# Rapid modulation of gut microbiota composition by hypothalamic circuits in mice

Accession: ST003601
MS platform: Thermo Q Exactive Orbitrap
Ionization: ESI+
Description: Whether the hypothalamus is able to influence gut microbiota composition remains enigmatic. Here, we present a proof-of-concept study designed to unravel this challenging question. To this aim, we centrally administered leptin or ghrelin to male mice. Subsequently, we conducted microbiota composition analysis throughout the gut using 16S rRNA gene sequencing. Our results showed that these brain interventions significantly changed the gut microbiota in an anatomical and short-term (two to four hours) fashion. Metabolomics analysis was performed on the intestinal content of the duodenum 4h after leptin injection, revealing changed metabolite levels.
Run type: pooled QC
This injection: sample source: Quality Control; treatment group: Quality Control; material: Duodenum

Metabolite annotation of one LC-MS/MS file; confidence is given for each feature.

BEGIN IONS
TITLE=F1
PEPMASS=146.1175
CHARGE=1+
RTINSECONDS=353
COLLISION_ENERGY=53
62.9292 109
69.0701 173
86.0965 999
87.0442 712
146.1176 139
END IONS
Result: The ion is C7H16NO2+. Class: Carboxylic acids and derivatives. (p = 1.00).
Peak formulas, by exact mass: 69.0701 C5H9+ loss of C2H7NO2; 86.0965 C5H12N+ loss of C2H4O2; 87.0442 C4H7O2+ loss of C3H9N; 146.1176 precursor

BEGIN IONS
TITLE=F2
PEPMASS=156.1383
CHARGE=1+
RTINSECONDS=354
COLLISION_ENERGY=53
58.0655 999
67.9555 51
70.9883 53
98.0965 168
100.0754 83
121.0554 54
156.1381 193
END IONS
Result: The ion is C9H18NO+. (p = 0.99).
Peak formulas, by exact mass: 58.0655 C3H8N+ loss of C6H10O; 98.0965 C6H12N+ loss of C3H6O; 100.0754 C5H10NO+ loss of C4H8; 156.1381 precursor

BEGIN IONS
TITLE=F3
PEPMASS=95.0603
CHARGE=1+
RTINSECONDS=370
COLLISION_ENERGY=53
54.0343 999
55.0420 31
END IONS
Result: The ion is C5H7N2+. (p = 0.97).
Peak formulas, by exact mass: 54.0343 C3H4N+ loss of C2H3N

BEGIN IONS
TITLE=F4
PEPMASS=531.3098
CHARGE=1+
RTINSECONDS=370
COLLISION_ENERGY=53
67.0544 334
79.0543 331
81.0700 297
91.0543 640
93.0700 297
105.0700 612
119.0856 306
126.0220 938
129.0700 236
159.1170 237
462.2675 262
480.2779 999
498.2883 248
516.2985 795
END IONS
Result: Ion C26H47N2O7S+; neutral C26H43NO7S, RDBE 6; structure open.
Peak formulas, by exact mass: 67.0544 C5H7+; 79.0543 C6H7+; 81.0700 C6H9+; 91.0543 C7H7+; 93.0700 C7H9+; 105.0700 C8H9+; 119.0856 C9H11+; 126.0220 C2H8NO3S+; 129.0700 C10H9+; 159.1170 C12H15+

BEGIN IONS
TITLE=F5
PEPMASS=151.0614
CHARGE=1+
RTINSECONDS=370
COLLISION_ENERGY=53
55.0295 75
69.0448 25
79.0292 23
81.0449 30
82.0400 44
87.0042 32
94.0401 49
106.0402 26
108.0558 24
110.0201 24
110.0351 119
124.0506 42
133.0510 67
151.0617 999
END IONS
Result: The ion is C6H7N4O+. Class: Imidazopyrimidines. (p = 1.00).
Peak formulas, by exact mass: 55.0295 C2H3N2+ loss of C4H4N2O; 69.0448 C3H5N2+ loss of C3H2N2O; 79.0292 C4H3N2+ loss of C2H4N2O; 81.0449 C4H5N2+ loss of C2H2N2O; 82.0400 C3H4N3+ loss of C3H3NO; 94.0401 C4H4N3+ loss of C2H3NO; 106.0402 C5H4N3+ loss of CH3NO; 108.0558 C5H6N3+ loss of HNCO; 110.0351 C4H4N3O+ loss of C2H3N; 124.0506 C5H6N3O+ loss of HCN; 133.0510 C6H5N4+ loss of H2O; 151.0617 precursor

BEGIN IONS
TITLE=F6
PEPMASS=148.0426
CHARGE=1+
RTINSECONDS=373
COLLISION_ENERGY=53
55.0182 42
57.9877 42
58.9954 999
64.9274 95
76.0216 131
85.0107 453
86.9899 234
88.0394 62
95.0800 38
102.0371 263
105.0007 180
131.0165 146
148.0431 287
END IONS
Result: The ion is C5H10NO2S+. Class: Carboxylic acids and derivatives. (p = 1.00).
Peak formulas, by exact mass: 55.0182 C3H3O+ loss of C2H7NOS; 58.9954 C2H3S+ loss of C3H7NO2; 76.0216 C2H6NS+ loss of C3H4O2; 85.0107 C4H5S+ loss of CH5NO2; 86.9899 C3H3OS+ loss of C2H7NO; 88.0394 C3H6NO2+ loss of C2H4S; 102.0371 C4H8NS+ loss of CH2O2; 105.0007 C3H5O2S+ loss of C2H5N; 131.0165 C5H7O2S+ loss of NH3; 148.0431 precursor

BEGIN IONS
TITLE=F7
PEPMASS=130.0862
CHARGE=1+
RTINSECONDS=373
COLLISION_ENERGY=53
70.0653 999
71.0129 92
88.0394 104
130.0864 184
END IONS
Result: The ion is C6H12NO2+. May be an in-source fragment. (p = 1.00).
Peak formulas, by exact mass: 70.0653 C4H8N+ loss of C2H4O2; 71.0129 C3H3O2+ loss of C3H9N; 88.0394 C3H6NO2+ loss of C3H6; 130.0864 precursor

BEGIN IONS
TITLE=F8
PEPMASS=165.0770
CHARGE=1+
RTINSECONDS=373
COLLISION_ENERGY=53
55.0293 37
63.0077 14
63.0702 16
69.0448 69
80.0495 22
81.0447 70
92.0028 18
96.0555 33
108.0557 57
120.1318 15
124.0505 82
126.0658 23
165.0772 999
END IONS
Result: The ion is C7H9N4O+. (p = 1.00).
Peak formulas, by exact mass: 55.0293 C2H3N2+; 69.0448 C3H5N2+ loss of C4H4N2O; 80.0495 C5H6N+ loss of C2H3N3O; 81.0447 C4H5N2+ loss of C3H4N2O; 96.0555 C4H6N3+ loss of C3H3NO; 108.0557 C5H6N3+ loss of C2H3NO; 124.0505 C5H6N3O+ loss of C2H3N; 126.0658 C5H8N3O+ loss of C2HN; 165.0772 precursor

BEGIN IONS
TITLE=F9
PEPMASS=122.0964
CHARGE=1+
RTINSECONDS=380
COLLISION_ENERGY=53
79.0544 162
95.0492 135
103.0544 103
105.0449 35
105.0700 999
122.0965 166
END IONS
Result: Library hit: Phenethylamine; C8H11N; [M+H]+; NCCc1ccccc1. (Benzene and substituted derivatives).
Peak formulas, by exact mass: 79.0544 C6H7+ loss of C2H5N; 105.0700 C8H9+ loss of NH3; 122.0965 precursor

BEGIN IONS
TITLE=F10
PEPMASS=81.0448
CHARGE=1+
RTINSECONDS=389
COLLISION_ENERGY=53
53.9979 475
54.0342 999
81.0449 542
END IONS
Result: Ion C4H5N2+, likely [M+H]+ of C4H4N2; structure open. (p = 0.90).
Possible structures for C4H4N2 [M+H]+ (probability): 30% Pyrimidine, c1cncnc1; 17% Pyrazine, c1cnccn1; 9% Succinonitrile, N#CCCC#N; 8% Pyridazine, c1ccnnc1; 6% cyclobut-3-ene-1,2-diimine, N=c1ccc1=N; 30% other
Peak formulas, by exact mass: 54.0342 C3H4N+ loss of HCN; 81.0449 precursor

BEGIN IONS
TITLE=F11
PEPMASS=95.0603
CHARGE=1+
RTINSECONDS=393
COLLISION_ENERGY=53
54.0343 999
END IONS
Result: The ion is C5H7N2+. (p = 1.00).
Peak formulas, by exact mass: 54.0343 C3H4N+ loss of C2H3N

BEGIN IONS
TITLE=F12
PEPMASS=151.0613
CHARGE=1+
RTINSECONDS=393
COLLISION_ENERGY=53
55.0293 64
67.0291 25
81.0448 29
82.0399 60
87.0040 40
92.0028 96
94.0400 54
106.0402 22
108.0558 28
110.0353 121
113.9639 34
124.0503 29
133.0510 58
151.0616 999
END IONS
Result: The ion is C6H7N4O+. Class: Imidazopyrimidines. (p = 1.00).
Peak formulas, by exact mass: 55.0293 C2H3N2+ loss of C4H4N2O; 67.0291 C3H3N2+ loss of C3H4N2O; 81.0448 C4H5N2+ loss of C2H2N2O; 82.0399 C3H4N3+ loss of C3H3NO; 94.0400 C4H4N3+ loss of C2H3NO; 106.0402 C5H4N3+ loss of CH3NO; 108.0558 C5H6N3+ loss of HNCO; 110.0353 C4H4N3O+ loss of C2H3N; 124.0503 C5H6N3O+ loss of HCN; 133.0510 C6H5N4+ loss of H2O; 151.0616 precursor
